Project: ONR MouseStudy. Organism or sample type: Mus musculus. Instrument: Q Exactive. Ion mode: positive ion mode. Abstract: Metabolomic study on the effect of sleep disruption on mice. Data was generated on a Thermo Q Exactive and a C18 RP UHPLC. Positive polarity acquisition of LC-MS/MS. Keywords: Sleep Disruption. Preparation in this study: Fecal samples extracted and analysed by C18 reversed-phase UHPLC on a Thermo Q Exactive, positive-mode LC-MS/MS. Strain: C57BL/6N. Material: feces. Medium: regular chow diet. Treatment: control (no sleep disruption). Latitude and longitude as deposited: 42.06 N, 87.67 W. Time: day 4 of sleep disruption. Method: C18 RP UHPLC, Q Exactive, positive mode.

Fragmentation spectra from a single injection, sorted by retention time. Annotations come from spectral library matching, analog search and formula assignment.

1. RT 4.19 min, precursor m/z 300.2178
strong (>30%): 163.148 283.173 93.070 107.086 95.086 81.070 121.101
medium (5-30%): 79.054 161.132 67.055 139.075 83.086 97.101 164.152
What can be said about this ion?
Ion C16H30NO4+, likely [M+NH4]+ of C16H26O4; structure open.
Peak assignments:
  m/z 67.055 C5H7+
  m/z 79.054 C6H7+
  m/z 81.070 C6H9+
  m/z 83.086 C6H11+
  m/z 93.070 C7H9+
  m/z 95.086 C7H11+
  m/z 97.101 C7H13+
  m/z 107.086 C8H11+ (loss of C8H19NO4)
  m/z 121.101 C9H13+ (loss of C7H17NO4)
  m/z 139.075 C8H11O2+ (loss of C8H19NO2)
  m/z 161.132 C12H17+ (loss of C4H13NO4)
  m/z 163.148 C12H19+ (loss of C4H11NO4)

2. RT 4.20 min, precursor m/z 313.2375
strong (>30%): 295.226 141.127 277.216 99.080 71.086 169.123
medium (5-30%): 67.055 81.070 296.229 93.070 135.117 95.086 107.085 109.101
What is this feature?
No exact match. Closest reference: FA 18:2;O ([M+H]+ 297.2424), shifted by +15.9949 (+O). 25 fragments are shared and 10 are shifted. So [M+H]+ of C18H32O4. Treat the relationship as a lead only.
Peak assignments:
  m/z 67.055 C5H7+
  m/z 71.086 C5H11+
  m/z 81.070 C6H9+
  m/z 93.070 C7H9+
  m/z 95.086 C7H11+
  m/z 99.080 C6H11O+
  m/z 107.085 C8H11+
  m/z 109.101 C8H13+
  m/z 135.117 C10H15+ (loss of C8H18O4)
  m/z 169.123 C10H17O2+ (loss of C8H16O2)
  m/z 277.216 C18H29O2+ (loss of 2 H2O)
  m/z 295.226 C18H31O3+ (loss of H2O)

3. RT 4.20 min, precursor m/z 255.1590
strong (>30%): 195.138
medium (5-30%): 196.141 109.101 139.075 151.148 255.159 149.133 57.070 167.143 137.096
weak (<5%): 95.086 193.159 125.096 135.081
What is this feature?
Ion C14H23O4+, likely [M+H]+ of C14H22O4; structure open.
Peak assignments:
  m/z 57.070 C4H9+ (loss of C10H14O4)
  m/z 95.086 C7H11+ (loss of C7H12O4)
  m/z 109.101 C8H13+ (loss of C6H10O4)
  m/z 137.096 C9H13O+ (loss of C5H10O3)
  m/z 139.075 C8H11O2+ (loss of C6H12O2)
  m/z 149.133 C11H17+ (loss of C3H6O4)
  m/z 151.148 C11H19+ (loss of C3H4O4)
  m/z 167.143 C11H19O+ (loss of C3H4O3)
  m/z 195.138 C12H19O2+ (loss of C2H4O2)
  m/z 255.159 C14H23O4+ precursor

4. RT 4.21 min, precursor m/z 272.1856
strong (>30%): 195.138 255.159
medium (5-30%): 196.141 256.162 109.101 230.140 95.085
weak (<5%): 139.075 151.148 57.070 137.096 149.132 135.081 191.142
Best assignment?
Composition C14H26NO4+; not identified further.
Peak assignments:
  m/z 57.070 C4H9+
  m/z 95.085 C7H11+ (loss of C7H15NO4)
  m/z 109.101 C8H13+ (loss of C6H13NO4)
  m/z 137.096 C9H13O+ (loss of C5H13NO3)
  m/z 139.075 C8H11O2+ (loss of C6H15NO2)
  m/z 151.148 C11H19+ (loss of C3H7NO4)
  m/z 195.138 C12H19O2+ (loss of C2H7NO2)
  m/z 230.140 C11H20NO4+ (loss of C3H6)
  m/z 255.159 C14H23O4+ (loss of NH3)

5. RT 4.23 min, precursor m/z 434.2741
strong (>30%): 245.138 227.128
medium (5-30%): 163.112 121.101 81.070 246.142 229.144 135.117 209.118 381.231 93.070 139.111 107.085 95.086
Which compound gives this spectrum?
Ion C21H40NO8+, likely [M+NH4]+ of C21H36O8; structure open.
Peak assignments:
  m/z 81.070 C6H9+
  m/z 93.070 C7H9+
  m/z 95.086 C7H11+
  m/z 107.085 C8H11+
  m/z 121.101 C9H13+
  m/z 135.117 C10H15+
  m/z 139.111 C9H15O+
  m/z 163.112 C11H15O+
  m/z 209.118 C12H17O3+
  m/z 227.128 C12H19O4+
  m/z 229.144 C12H21O4+
  m/z 245.138 C12H21O5+ (loss of C9H19NO3)

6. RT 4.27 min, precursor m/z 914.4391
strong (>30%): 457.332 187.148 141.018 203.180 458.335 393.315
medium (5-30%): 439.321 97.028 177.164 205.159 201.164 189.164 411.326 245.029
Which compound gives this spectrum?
Ion C44H68NO19+, likely [M+NH4]+ of C44H64O19; structure open.
Peak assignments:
  m/z 97.028 C5H5O2+
  m/z 141.018 C6H5O4+
  m/z 177.164 C13H21+
  m/z 187.148 C14H19+
  m/z 189.164 C14H21+
  m/z 201.164 C15H21+
  m/z 203.180 C15H23+
  m/z 205.159 C14H21O+
  m/z 245.029 C9H9O8+
  m/z 393.315 C28H41O+
  m/z 411.326 C28H43O2+
  m/z 439.321 C29H43O3+
  m/z 457.332 C29H45O4+

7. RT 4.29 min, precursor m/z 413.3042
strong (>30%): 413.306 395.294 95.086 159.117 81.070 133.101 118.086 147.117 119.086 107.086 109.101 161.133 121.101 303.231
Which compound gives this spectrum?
Composition C27H41O3+; not identified further.
Peak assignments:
  m/z 81.070 C6H9+
  m/z 95.086 C7H11+
  m/z 107.086 C8H11+
  m/z 109.101 C8H13+
  m/z 119.086 C9H11+
  m/z 121.101 C9H13+
  m/z 133.101 C10H13+
  m/z 147.117 C11H15+
  m/z 159.117 C12H15+
  m/z 161.133 C12H17+
  m/z 303.231 C20H31O2+ (loss of C7H10O)
  m/z 395.294 C27H39O2+ (loss of H2O)
  m/z 413.306 C27H41O3+ precursor

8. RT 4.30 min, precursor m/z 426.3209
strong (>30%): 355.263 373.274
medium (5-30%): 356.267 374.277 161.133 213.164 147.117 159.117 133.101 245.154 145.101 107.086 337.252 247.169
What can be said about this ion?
[M+NH4]+, C24H40O5, CC(CCC(=O)O)C1CCC2C3C(O)CC4CC(O)CCC4(C)C3CC(O)C12C, cholic acid [level 2].
Peak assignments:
  m/z 107.086 C8H11+
  m/z 133.101 C10H13+
  m/z 145.101 C11H13+
  m/z 147.117 C11H15+
  m/z 159.117 C12H15+
  m/z 161.133 C12H17+
  m/z 213.164 C16H21+
  m/z 337.252 C24H33O+ (loss of H11NO4)
  m/z 355.263 C24H35O2+ (loss of H9NO3)
  m/z 373.274 C24H37O3+ (loss of 2 H2O + NH3)

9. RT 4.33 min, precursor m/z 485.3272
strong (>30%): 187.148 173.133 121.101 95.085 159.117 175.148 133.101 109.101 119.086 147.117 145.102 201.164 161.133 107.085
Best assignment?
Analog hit: Asiatic Acid | CC1CCC2(C(=O)O)CCC3(C)C(=CCC4C5(C)CC(O)C(O)C(C)(CO)C5CCC43C)C2C1C | [M+H-H2O]+ | delta +13.9793 | +O -H2. (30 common, 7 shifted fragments) Ion formula C30H45O5+. Reads as CH2 oxidized to a carbonyl. The formula is firmer than the structure.
Peak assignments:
  m/z 95.085 C7H11+
  m/z 107.085 C8H11+
  m/z 109.101 C8H13+
  m/z 119.086 C9H11+
  m/z 121.101 C9H13+
  m/z 133.101 C10H13+
  m/z 145.102 C11H13+
  m/z 147.117 C11H15+
  m/z 159.117 C12H15+
  m/z 161.133 C12H17+
  m/z 173.133 C13H17+
  m/z 175.148 C13H19+
  m/z 187.148 C14H19+
  m/z 201.164 C15H21+

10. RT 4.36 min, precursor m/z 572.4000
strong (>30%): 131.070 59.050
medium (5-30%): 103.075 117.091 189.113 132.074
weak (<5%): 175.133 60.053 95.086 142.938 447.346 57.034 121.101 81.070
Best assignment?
Ion C27H58NO11+, likely [M+NH4]+ of C27H54O11; structure open.
Peak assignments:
  m/z 59.050 C3H7O+
  m/z 103.075 C5H11O2+
  m/z 117.091 C6H13O2+
  m/z 131.070 C6H11O3+
  m/z 189.113 C9H17O4+
Structure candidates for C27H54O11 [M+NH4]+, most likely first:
  CC(O)COC(C)COC(C)COC(C)COC(C)COC(C)COC(C)COC(C)COC(C)C(=O)O (in silico): 0.10
  CC(O)COC(C)COC(C)COC(C)C(=O)OC(C)COC(C)COC(C)COC(C)COC(C)CO: 0.08
  CC(O)COC(C)COC(C)COC(C)COC(C)COC(C)COC(C)COC(C)COCCC(=O)O: 0.07
  not listed: 0.75

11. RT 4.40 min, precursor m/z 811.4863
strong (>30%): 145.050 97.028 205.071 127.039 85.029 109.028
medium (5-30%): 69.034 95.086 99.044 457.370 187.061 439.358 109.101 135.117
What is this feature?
Ion C43H71O14+, likely [M+H]+ of C43H70O14; structure open.
Peak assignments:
  m/z 69.034 C4H5O+
  m/z 85.029 C4H5O2+
  m/z 95.086 C7H11+
  m/z 97.028 C5H5O2+
  m/z 99.044 C5H7O2+
  m/z 109.028 C6H5O2+
  m/z 109.101 C8H13+
  m/z 127.039 C6H7O3+
  m/z 135.117 C10H15+
  m/z 145.050 C6H9O4+
  m/z 187.061 C8H11O5+
  m/z 205.071 C8H13O6+
  m/z 439.358 C30H47O2+
  m/z 457.370 C30H49O3+

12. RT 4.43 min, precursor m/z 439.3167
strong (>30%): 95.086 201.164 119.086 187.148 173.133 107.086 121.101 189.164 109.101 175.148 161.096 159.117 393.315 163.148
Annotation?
Composition C29H43O3+; not identified further.
Peak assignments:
  m/z 95.086 C7H11+
  m/z 107.086 C8H11+
  m/z 109.101 C8H13+
  m/z 119.086 C9H11+
  m/z 121.101 C9H13+
  m/z 159.117 C12H15+
  m/z 161.096 C11H13O+
  m/z 163.148 C12H19+
  m/z 173.133 C13H17+
  m/z 175.148 C13H19+
  m/z 187.148 C14H19+
  m/z 189.164 C14H21+
  m/z 201.164 C15H21+
  m/z 393.315 C28H41O+ (loss of CH2O2)

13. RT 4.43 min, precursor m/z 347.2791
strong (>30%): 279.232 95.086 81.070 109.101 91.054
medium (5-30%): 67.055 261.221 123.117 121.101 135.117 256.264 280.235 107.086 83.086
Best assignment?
Ion C19H39O5+, likely [M+H]+ of C19H38O5; structure open.
Peak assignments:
  m/z 67.055 C5H7+
  m/z 81.070 C6H9+
  m/z 83.086 C6H11+
  m/z 91.054 C7H7+
  m/z 95.086 C7H11+
  m/z 107.086 C8H11+
  m/z 109.101 C8H13+
  m/z 121.101 C9H13+
  m/z 123.117 C9H15+
  m/z 135.117 C10H15+
  m/z 261.221 C18H29O+ (loss of CH10O4)
  m/z 279.232 C18H31O2+ (loss of CH8O3)
Structure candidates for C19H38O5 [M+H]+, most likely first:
  methyl 9,10,18-trihydroxyoctadecanoate, COC(=O)CCCCCCCC(O)C(O)CCCCCCCCO: 0.04
  9,18-dihydroxy-10-methoxyoctadecanoic acid, COC(CCCCCCCCO)C(O)CCCCCCCC(=O)O: 0.04
  10,18-dihydroxy-9-methoxyoctadecanoic acid, COC(CCCCCCCC(=O)O)C(O)CCCCCCCCO: 0.04
  not listed: 0.88

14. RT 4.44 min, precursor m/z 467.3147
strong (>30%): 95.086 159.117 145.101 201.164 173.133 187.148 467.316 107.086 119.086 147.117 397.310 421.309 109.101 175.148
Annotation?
Level 3: related to the [M+H-H2O]+ ion of Asiatic Acid, CC1CCC2(C(=O)O)CCC3(C)C(=CCC4C5(C)CC(O)C(O)C(C)(CO)C5CCC43C)C2C1C, with -H4 (-4.0313 Da). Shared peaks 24, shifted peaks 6. Ion formula C30H43O4+. Treat the relationship as a lead only.
Peak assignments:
  m/z 95.086 C7H11+
  m/z 107.086 C8H11+
  m/z 109.101 C8H13+
  m/z 119.086 C9H11+
  m/z 145.101 C11H13+
  m/z 147.117 C11H15+
  m/z 159.117 C12H15+
  m/z 173.133 C13H17+
  m/z 175.148 C13H19+
  m/z 187.148 C14H19+
  m/z 201.164 C15H21+
  m/z 421.309 C29H41O2+ (loss of CH2O2)
  m/z 467.316 C30H43O4+ precursor

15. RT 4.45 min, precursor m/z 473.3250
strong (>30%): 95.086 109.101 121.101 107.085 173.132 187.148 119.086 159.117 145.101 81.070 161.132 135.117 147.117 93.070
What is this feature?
Composition C29H45O5+; not identified further.
Peak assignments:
  m/z 81.070 C6H9+
  m/z 93.070 C7H9+
  m/z 95.086 C7H11+
  m/z 107.085 C8H11+
  m/z 109.101 C8H13+
  m/z 119.086 C9H11+
  m/z 121.101 C9H13+
  m/z 135.117 C10H15+
  m/z 145.101 C11H13+
  m/z 147.117 C11H15+
  m/z 159.117 C12H15+
  m/z 161.132 C12H17+
  m/z 173.132 C13H17+
  m/z 187.148 C14H19+

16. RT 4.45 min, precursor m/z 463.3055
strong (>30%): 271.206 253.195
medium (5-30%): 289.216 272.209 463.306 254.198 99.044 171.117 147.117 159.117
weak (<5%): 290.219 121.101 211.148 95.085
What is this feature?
Ion C27H43O6+, likely [M+H]+ of C27H42O6; structure open.
Peak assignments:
  m/z 95.085 C7H11+
  m/z 99.044 C5H7O2+
  m/z 121.101 C9H13+
  m/z 147.117 C11H15+
  m/z 159.117 C12H15+
  m/z 171.117 C13H15+
  m/z 211.148 C16H19+
  m/z 253.195 C19H25+
  m/z 271.206 C19H27O+ (loss of C8H16O5)
  m/z 289.216 C19H29O2+ (loss of C8H14O4)
  m/z 463.306 C27H43O6+ precursor

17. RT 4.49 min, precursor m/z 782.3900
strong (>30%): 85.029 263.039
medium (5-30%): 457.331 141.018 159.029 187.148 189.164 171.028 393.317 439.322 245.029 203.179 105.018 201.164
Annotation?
Ion C39H60NO15+, likely [M+NH4]+ of C39H56O15; structure open.
Peak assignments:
  m/z 85.029 C4H5O2+
  m/z 105.018 C3H5O4+
  m/z 141.018 C6H5O4+
  m/z 159.029 C6H7O5+
  m/z 171.028 C7H7O5+
  m/z 187.148 C14H19+
  m/z 189.164 C14H21+
  m/z 201.164 C15H21+
  m/z 203.179 C15H23+
  m/z 245.029 C9H9O8+
  m/z 263.039 C9H11O9+
  m/z 393.317 C28H41O+
  m/z 439.322 C29H43O3+
  m/z 457.331 C29H45O4+

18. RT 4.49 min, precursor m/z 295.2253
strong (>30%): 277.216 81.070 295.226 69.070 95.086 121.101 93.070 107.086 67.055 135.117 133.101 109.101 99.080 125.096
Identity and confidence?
Composition C18H31O3+; not identified further.
Peak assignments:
  m/z 67.055 C5H7+
  m/z 69.070 C5H9+
  m/z 81.070 C6H9+
  m/z 93.070 C7H9+
  m/z 95.086 C7H11+
  m/z 99.080 C6H11O+ (loss of C12H20O2)
  m/z 107.086 C8H11+ (loss of C10H20O3)
  m/z 109.101 C8H13+ (loss of C10H18O3)
  m/z 121.101 C9H13+ (loss of C9H18O3)
  m/z 125.096 C8H13O+ (loss of C10H18O2)
  m/z 133.101 C10H13+ (loss of C8H18O3)
  m/z 135.117 C10H15+ (loss of C8H16O3)
  m/z 277.216 C18H29O2+ (loss of H2O)
  m/z 295.226 C18H31O3+ precursor

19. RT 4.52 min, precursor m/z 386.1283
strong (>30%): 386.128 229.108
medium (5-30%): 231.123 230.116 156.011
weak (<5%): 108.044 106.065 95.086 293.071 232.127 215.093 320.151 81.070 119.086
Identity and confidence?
Ion C18H20N5O3S+, likely [M+H]+ of C18H19N5O3S; structure open. Class: Benzene and substituted derivatives.
Peak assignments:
  m/z 81.070 C6H9+
  m/z 95.086 C7H11+
  m/z 106.065 C7H8N+
  m/z 108.044 C6H6NO+
  m/z 119.086 C9H11+
  m/z 156.011 C6H6NO2S+
  m/z 215.093 C11H11N4O+ (loss of C7H9NO2S)
  m/z 229.108 C12H13N4O+ (loss of C6H7NO2S)
  m/z 230.116 C12H14N4O+•
  m/z 231.123 C12H15N4O+ (loss of C6H5NO2S)
  m/z 293.071 C12H13N4O3S+ (loss of C6H7N)
  m/z 320.151 C18H18N5O+ (loss of H2O2S)
  m/z 386.128 C18H20N5O3S+ precursor
Structure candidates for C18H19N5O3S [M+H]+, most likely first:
  Nc1ccc(S(=O)(=O)Nc2nc3ccccc3nc2N2CCOCC2)cc1: 0.11
  not listed: 0.89

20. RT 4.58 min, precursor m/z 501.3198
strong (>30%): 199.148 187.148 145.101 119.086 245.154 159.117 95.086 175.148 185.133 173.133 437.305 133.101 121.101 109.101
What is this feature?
Level 3: related to the [M+H]+ ion of ilexgeninA, CC1CCC2(C(=O)O)CCC3(C)C(=CCC4C5(C)CCC(O)C(C)(C(=O)O)C5CCC43C)C2C1(C)O, with -H2 (-2.0157 Da). (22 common, 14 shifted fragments) Formula C30H44O6, [M+H]+. Reads as two fewer hydrogens (one more ring or double bond). The formula is firmer than the structure.
Peak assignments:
  m/z 95.086 C7H11+
  m/z 109.101 C8H13+
  m/z 119.086 C9H11+
  m/z 121.101 C9H13+
  m/z 133.101 C10H13+
  m/z 145.101 C11H13+
  m/z 159.117 C12H15+
  m/z 173.133 C13H17+
  m/z 175.148 C13H19+
  m/z 185.133 C14H17+
  m/z 187.148 C14H19+
  m/z 199.148 C15H19+
  m/z 245.154 C16H21O2+
  m/z 437.305 C29H41O3+ (loss of CH2O2 + H2O)

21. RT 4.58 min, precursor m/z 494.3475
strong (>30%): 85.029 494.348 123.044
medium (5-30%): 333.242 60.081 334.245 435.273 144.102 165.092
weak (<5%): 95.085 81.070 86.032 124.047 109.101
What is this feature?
[M+H]+ of CAR 21:4;O2, C28H47NO6 (rule-based lipid annotation). The places of the oxygens and of any double bond are not determined.
Peak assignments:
  m/z 60.081 C3H10N+
  m/z 81.070 C6H9+
  m/z 85.029 C4H5O2+
  m/z 95.085 C7H11+
  m/z 123.044 C7H7O2+
  m/z 144.102 C7H14NO2+
  m/z 165.092 C10H13O2+
  m/z 333.242 C21H33O3+ (loss of C7H15NO3)
  m/z 435.273 C25H39O6+ (loss of C3H9N)
  m/z 494.348 C28H48NO6+ precursor

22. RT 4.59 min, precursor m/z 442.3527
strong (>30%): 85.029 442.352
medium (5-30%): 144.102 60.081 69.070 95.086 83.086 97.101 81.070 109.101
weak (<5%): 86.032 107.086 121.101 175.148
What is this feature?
acylcarnitine; CAR 18:1;O; C25H47NO5; [M+H]+.
Peak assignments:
  m/z 60.081 C3H10N+
  m/z 69.070 C5H9+
  m/z 81.070 C6H9+
  m/z 83.086 C6H11+
  m/z 85.029 C4H5O2+
  m/z 95.086 C7H11+
  m/z 97.101 C7H13+
  m/z 107.086 C8H11+
  m/z 109.101 C8H13+
  m/z 144.102 C7H14NO2+
  m/z 442.352 C25H48NO5+ precursor

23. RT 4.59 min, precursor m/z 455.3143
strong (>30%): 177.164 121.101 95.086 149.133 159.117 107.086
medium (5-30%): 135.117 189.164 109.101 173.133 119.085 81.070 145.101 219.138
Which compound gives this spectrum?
Composition C29H43O4+; not identified further.
Peak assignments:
  m/z 81.070 C6H9+
  m/z 95.086 C7H11+
  m/z 107.086 C8H11+
  m/z 109.101 C8H13+
  m/z 119.085 C9H11+
  m/z 121.101 C9H13+
  m/z 135.117 C10H15+
  m/z 145.101 C11H13+
  m/z 149.133 C11H17+
  m/z 159.117 C12H15+
  m/z 173.133 C13H17+
  m/z 177.164 C13H21+
  m/z 189.164 C14H21+
  m/z 219.138 C14H19O2+

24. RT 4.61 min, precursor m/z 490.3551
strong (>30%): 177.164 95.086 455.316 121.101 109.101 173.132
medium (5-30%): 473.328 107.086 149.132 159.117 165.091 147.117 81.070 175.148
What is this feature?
Ion C29H48NO5+, likely [M+NH4]+ of C29H44O5; structure open.
Peak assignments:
  m/z 81.070 C6H9+
  m/z 95.086 C7H11+
  m/z 107.086 C8H11+
  m/z 109.101 C8H13+
  m/z 121.101 C9H13+
  m/z 147.117 C11H15+
  m/z 149.132 C11H17+
  m/z 159.117 C12H15+
  m/z 165.091 C10H13O2+
  m/z 173.132 C13H17+
  m/z 175.148 C13H19+
  m/z 177.164 C13H21+
  m/z 455.316 C29H43O4+ (loss of H2O + NH3)
  m/z 473.328 C29H45O5+ (loss of NH3)

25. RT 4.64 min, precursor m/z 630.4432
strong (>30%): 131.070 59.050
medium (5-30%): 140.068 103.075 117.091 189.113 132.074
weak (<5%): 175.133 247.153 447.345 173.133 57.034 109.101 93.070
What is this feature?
Ion C30H64NO12+, likely [M+NH4]+ of C30H60O12; structure open.
Peak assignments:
  m/z 59.050 C3H7O+
  m/z 103.075 C5H11O2+
  m/z 117.091 C6H13O2+
  m/z 131.070 C6H11O3+
  m/z 189.113 C9H17O4+
Structure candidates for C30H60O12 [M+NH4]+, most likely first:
  CC(O)COC(C)COC(C)COC(C)COC(C)COC(C)COC(C)COC(C)COC(C)COC(C)C(=O)O (in silico): 0.11
  CC(O)COC(C)COC(C)COC(C)COC(C)COC(C)COC(C)COC(C)COC(C)COCCC(=O)O: 0.04
  not listed: 0.85

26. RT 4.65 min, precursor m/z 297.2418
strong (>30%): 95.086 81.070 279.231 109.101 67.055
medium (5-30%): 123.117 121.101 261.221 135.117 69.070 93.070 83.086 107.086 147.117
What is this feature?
Composition C18H33O3+; not identified further.
Peak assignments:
  m/z 67.055 C5H7+
  m/z 69.070 C5H9+
  m/z 81.070 C6H9+
  m/z 83.086 C6H11+
  m/z 93.070 C7H9+
  m/z 95.086 C7H11+
  m/z 107.086 C8H11+ (loss of C10H22O3)
  m/z 109.101 C8H13+ (loss of C10H20O3)
  m/z 121.101 C9H13+ (loss of C9H20O3)
  m/z 123.117 C9H15+ (loss of C9H18O3)
  m/z 135.117 C10H15+ (loss of C8H18O3)
  m/z 147.117 C11H15+ (loss of C7H18O3)
  m/z 261.221 C18H29O+ (loss of 2 H2O)
  m/z 279.231 C18H31O2+ (loss of H2O)

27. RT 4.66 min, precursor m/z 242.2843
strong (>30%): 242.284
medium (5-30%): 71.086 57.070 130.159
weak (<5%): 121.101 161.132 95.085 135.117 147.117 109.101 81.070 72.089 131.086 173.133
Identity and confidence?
Composition C16H36N+; not identified further.
Peak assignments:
  m/z 57.070 C4H9+ (loss of C12H27N)
  m/z 71.086 C5H11+ (loss of C11H25N)
  m/z 130.159 C8H20N+ (loss of C8H16)
  m/z 242.284 C16H36N+ precursor

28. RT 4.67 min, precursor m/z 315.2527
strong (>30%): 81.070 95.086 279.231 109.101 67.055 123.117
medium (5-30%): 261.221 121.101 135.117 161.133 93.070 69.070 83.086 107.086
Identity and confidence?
Ion C18H35O4+, likely [M+H]+ of C18H34O4; structure open.
Peak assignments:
  m/z 67.055 C5H7+
  m/z 69.070 C5H9+
  m/z 81.070 C6H9+
  m/z 83.086 C6H11+
  m/z 93.070 C7H9+
  m/z 95.086 C7H11+
  m/z 107.086 C8H11+
  m/z 109.101 C8H13+
  m/z 121.101 C9H13+ (loss of C9H22O4)
  m/z 123.117 C9H15+ (loss of C9H20O4)
  m/z 135.117 C10H15+ (loss of C8H20O4)
  m/z 161.133 C12H17+ (loss of C6H18O4)
  m/z 261.221 C18H29O+ (loss of 3 H2O)
  m/z 279.231 C18H31O2+ (loss of 2 H2O)
Structure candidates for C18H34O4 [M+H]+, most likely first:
  18-hydroxy-(9,10)-epoxy-octadecanoate, O=C(O)CCCCCCCC1OC1CCCCCCCCO: 0.10
  not listed: 0.90

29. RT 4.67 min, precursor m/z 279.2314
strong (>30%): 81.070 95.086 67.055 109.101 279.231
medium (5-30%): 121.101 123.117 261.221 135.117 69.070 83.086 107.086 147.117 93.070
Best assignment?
Composition C18H31O2+; not identified further.
Peak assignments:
  m/z 67.055 C5H7+
  m/z 69.070 C5H9+
  m/z 81.070 C6H9+ (loss of C12H22O2)
  m/z 83.086 C6H11+ (loss of C12H20O2)
  m/z 93.070 C7H9+ (loss of C11H22O2)
  m/z 95.086 C7H11+ (loss of C11H20O2)
  m/z 107.086 C8H11+ (loss of C10H20O2)
  m/z 109.101 C8H13+ (loss of C10H18O2)
  m/z 121.101 C9H13+ (loss of C9H18O2)
  m/z 123.117 C9H15+ (loss of C9H16O2)
  m/z 135.117 C10H15+ (loss of C8H16O2)
  m/z 147.117 C11H15+ (loss of C7H16O2)
  m/z 261.221 C18H29O+ (loss of H2O)
  m/z 279.231 C18H31O2+ precursor

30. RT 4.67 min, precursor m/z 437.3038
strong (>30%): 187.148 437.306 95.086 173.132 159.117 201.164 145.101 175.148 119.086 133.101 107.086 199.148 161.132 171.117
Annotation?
Composition C29H41O3+; not identified further.
Peak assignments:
  m/z 95.086 C7H11+
  m/z 107.086 C8H11+
  m/z 119.086 C9H11+
  m/z 133.101 C10H13+
  m/z 145.101 C11H13+
  m/z 159.117 C12H15+
  m/z 161.132 C12H17+
  m/z 171.117 C13H15+
  m/z 173.132 C13H17+
  m/z 175.148 C13H19+
  m/z 187.148 C14H19+
  m/z 199.148 C15H19+
  m/z 201.164 C15H21+
  m/z 437.306 C29H41O3+ precursor
